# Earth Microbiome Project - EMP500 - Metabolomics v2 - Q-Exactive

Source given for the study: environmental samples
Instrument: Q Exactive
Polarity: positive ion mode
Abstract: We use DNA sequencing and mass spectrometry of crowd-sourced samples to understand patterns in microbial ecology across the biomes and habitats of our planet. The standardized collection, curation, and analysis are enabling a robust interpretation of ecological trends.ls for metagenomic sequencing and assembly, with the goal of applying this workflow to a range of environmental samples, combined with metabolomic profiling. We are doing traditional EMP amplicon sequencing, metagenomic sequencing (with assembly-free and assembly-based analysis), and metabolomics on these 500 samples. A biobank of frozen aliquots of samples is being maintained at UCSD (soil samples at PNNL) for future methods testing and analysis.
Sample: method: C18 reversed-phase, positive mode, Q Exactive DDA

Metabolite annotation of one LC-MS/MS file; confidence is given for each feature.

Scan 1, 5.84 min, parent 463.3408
57.0703 / 31 C4H9+; 69.0702 / 100 C5H9+; 81.0700 / 45 C6H9+; 83.0856 / 40 C6H11+; 93.0699 / 21 C7H9+; 95.0855 / 44 C7H11+; 105.0698 / 35 C8H9+; 107.0854 / 34 C8H11+; 109.1012 / 26 C8H13+; 111.1168 / 19 C8H15+; 121.1011 / 21; 131.0853 / 20; 133.1013 / 23; 145.1010 / 21; 191.1065 / 26 C12H15O2+; 409.3100 / 20 C28H41O2+ loss of 3 H2O; 427.3217 / 25 C28H43O3+ loss of 2 H2O; 445.3333 / 67
Identity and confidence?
Ion formula C28H47O5+; adduct and structure open. Estimated probability 1.00.

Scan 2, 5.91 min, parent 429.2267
57.0339 / 54 C3H5O+; 67.0546 / 33 C5H7+; 79.0544 / 39 C6H7+; 81.0336 / 35 C5H5O+; 81.0700 / 35 C6H9+; 91.0542 / 47 C7H7+; 93.0699 / 44 C7H9+; 95.0855 / 31 C7H11+; 103.0389 / 62 C4H7O3+; 105.0698 / 41 C8H9+; 109.0285 / 29 C6H5O2+; 117.0698 / 33 C9H9+; 119.0854 / 37 C9H11+; 131.0854 / 42; 133.1010 / 30; 145.1010 / 38; 309.1845 / 34 C21H25O2+; 429.2267 / 100 precursor
Identity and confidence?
Ion formula C25H33O6+; adduct and structure open. Estimated probability 0.98.

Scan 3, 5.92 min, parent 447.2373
57.0340 / 24 C3H5O+; 67.0545 / 40 C5H7+; 69.0338 / 95 C4H5O+; 79.0544 / 54 C6H7+; 81.0700 / 35 C6H9+; 91.0542 / 41 C7H7+; 93.0699 / 62 C7H9+; 95.0855 / 35 C7H11+; 97.0283 / 39 C5H5O2+; 103.0388 / 26 C4H7O3+; 105.0698 / 35 C8H9+; 107.0855 / 28 C8H11+; 119.0855 / 34 C9H11+; 121.1012 / 30; 125.0233 / 100 C6H5O3+; 131.0854 / 28; 133.1011 / 31; 145.1010 / 24
Which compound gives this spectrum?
Ion formula C25H35O7+; adduct and structure open. Estimated probability 1.00.

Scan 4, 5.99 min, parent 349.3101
55.0547 / 19 C4H7+; 67.0546 / 59 C5H7+; 69.0702 / 23 C5H9+; 79.0544 / 19 C6H7+; 81.0700 / 97 C6H9+; 83.0856 / 25 C6H11+; 85.1012 / 30 C6H13+; 93.0699 / 30 C7H9+; 95.0855 / 100 C7H11+; 97.1011 / 18 C7H13+; 107.0854 / 23 C8H11+; 109.1012 / 59 C8H13+; 113.0960 / 31 C7H13O+; 119.0855 / 18 C9H11+; 121.1011 / 26; 123.1167 / 24 C9H15+; 277.2161 / 18; 349.3091 / 49 precursor
Best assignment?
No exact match. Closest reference: FA 20:2;O ([M+H-H2O]+ 307.2632), shifted by +42.0470 (+C3H6). Ion formula C23H41O2+. Likely change: C3H6 more (longer chain). The formula is firmer than the structure.

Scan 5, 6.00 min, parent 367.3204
55.0183 / 48 C3H3O+; 55.0547 / 45 C4H7+; 67.0545 / 59 C5H7+; 69.0702 / 34 C5H9+; 81.0700 / 81 C6H9+; 83.0856 / 27 C6H11+; 91.0542 / 28 C7H7+; 93.0699 / 33 C7H9+; 95.0855 / 69 C7H11+; 97.1012 / 38 C7H13+; 107.0855 / 35 C8H11+; 109.1011 / 44 C8H13+; 123.0803 / 27 C8H11O+; 125.0960 / 100 C8H13O+; 133.1010 / 40; 137.0959 / 27 C9H13O+; 151.1118 / 28 C10H15O+; 275.2005 / 52
What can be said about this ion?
Ion formula C23H43O3+; adduct and structure open. Estimated probability 0.96.
